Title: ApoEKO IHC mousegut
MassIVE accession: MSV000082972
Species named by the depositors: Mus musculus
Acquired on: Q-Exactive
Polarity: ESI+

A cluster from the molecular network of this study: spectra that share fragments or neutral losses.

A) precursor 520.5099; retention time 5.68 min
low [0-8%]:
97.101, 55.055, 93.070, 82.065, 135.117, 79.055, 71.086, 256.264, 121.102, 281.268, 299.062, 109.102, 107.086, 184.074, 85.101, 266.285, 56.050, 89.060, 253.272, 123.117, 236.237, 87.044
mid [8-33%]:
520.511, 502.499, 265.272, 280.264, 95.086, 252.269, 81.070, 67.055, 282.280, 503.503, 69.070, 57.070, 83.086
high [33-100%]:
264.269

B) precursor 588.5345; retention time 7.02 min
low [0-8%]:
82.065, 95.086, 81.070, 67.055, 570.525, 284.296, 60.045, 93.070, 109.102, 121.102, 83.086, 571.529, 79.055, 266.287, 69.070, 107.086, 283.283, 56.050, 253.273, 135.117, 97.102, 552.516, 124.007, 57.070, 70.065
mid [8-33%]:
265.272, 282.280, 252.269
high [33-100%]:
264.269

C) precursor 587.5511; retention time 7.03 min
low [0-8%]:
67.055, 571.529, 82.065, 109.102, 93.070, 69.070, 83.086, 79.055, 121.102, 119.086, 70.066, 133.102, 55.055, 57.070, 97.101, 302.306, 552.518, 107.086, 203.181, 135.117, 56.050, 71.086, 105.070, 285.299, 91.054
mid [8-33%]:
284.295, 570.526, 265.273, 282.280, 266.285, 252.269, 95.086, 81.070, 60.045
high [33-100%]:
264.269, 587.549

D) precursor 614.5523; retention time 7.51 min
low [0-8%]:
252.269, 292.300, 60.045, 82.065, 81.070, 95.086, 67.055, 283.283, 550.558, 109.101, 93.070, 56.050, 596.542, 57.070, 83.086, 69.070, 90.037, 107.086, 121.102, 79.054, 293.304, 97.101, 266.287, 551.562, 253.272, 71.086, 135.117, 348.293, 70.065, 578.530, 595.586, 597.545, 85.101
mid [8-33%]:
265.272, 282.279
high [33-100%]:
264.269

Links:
D = B +C2H2 (26.018)
B = C +O -HN (0.983)
B = A +C4H4O (68.025)

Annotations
B: Fragments: 282.280 C18H36NO+, 264.269 C18H34N+, 252.269 C17H34N+, 82.065 C5H8N+. Likely formula C38H69NO3 ([M+H]+, ion C38H70NO3+). Likely class: Sphingolipids. (p = 0.99)
D: Peaks explained: 292.300 C20H38N+, 282.279 C18H36NO+, 264.269 C18H34N+, 252.269 C17H34N+, 82.065 C5H8N+, 60.045 C2H6NO+. Ion C40H72NO3+; neutral C40H71NO3, RDBE 6; structure open.
C: Level 4: C38H71N2O2+.
A: Fragments: 502.499 C34H64NO+, 264.269 C18H34N+. Fragments are those of a ceramide. Mass fits Cer 18:1;O2/16:0, C34H67NO3, as [M+H-H2O]+.
